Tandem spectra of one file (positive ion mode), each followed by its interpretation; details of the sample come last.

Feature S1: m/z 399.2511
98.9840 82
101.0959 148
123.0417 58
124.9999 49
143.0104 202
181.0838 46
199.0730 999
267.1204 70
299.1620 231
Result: C18H39O7P, [M+H]+: Tri(butoxyethyl)phosphate or an isomer (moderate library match). CCCCOCCOP(=O)(OCCOCCCC)OCCOCCCC. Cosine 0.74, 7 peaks. RT 237 s.
Fragment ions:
- 299.1620 C12H28O6P+
- 199.0730 C6H16O5P+
- 143.0104 C2H8O5P+
- 124.9999 C2H6O4P+
- 101.0959 C6H13O+
- 98.9840 H4O4P+

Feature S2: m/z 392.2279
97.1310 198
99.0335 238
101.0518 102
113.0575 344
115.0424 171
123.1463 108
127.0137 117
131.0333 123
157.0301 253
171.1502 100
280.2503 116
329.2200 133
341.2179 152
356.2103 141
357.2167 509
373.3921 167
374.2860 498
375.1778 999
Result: Unknown. RT 194 s.

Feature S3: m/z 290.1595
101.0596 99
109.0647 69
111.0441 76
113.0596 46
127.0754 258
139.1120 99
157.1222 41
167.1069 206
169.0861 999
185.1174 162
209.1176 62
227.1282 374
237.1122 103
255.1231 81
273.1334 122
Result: Ion formula C13H24NO6+; adduct and structure open. RT 103 s.
Fragment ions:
- 273.1334 C13H21O6+ (NH3 lost)
- 255.1231 C13H19O5+ (H2O + NH3 lost)
- 237.1122 C13H17O4+ (2 H2O + NH3 lost)
- 227.1282 C12H19O4+ (CH5NO2 lost)
- 209.1176 C12H17O3+ (CH7NO3 lost)
- 185.1174 C10H17O3+
- 169.0861 C9H13O3+
- 167.1069 C10H15O2+
- 157.1222 C9H17O2+
- 139.1120 C9H15O+
- 127.0754 C7H11O2+
- 113.0596 C6H9O2+
- 111.0441 C6H7O2+
- 109.0647 C7H9O+
- 101.0596 C5H9O2+

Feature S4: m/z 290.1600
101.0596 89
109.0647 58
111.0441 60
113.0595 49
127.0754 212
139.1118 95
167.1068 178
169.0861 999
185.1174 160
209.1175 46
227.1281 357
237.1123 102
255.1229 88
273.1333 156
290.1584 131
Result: Ion formula C13H24NO6+; adduct and structure open. RT 57 s.
Fragment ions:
- 290.1584 C13H24NO6+ (precursor)
- 273.1333 C13H21O6+ (NH3 lost)
- 255.1229 C13H19O5+ (H2O + NH3 lost)
- 237.1123 C13H17O4+ (2 H2O + NH3 lost)
- 227.1281 C12H19O4+ (CH5NO2 lost)
- 209.1175 C12H17O3+ (CH7NO3 lost)
- 185.1174 C10H17O3+
- 169.0861 C9H13O3+
- 167.1068 C10H15O2+
- 139.1118 C9H15O+
- 127.0754 C7H11O2+
- 113.0595 C6H9O2+
- 111.0441 C6H7O2+
- 109.0647 C7H9O+
- 101.0596 C5H9O2+

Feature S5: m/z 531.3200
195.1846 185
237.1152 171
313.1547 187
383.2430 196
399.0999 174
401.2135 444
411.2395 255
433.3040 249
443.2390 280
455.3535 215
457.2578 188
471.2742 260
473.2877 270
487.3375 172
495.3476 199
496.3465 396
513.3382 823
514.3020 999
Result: Unknown. RT 83 s.

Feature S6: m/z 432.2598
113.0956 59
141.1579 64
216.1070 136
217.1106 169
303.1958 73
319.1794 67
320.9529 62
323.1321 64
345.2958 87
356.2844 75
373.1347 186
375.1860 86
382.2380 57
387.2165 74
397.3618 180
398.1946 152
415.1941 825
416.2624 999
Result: No annotation. RT 197 s.

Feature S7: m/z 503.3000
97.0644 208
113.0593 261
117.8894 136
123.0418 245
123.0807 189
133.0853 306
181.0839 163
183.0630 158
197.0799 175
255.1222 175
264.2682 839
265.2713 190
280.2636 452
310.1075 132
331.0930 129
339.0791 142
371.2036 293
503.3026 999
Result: Not annotated. RT 127 s.

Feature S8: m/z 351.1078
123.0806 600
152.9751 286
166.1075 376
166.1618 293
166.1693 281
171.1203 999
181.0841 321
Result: Unknown. RT 141 s.

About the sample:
Organism or sample type: Homo sapiens
MS platform: LTQ Velos ETD
Run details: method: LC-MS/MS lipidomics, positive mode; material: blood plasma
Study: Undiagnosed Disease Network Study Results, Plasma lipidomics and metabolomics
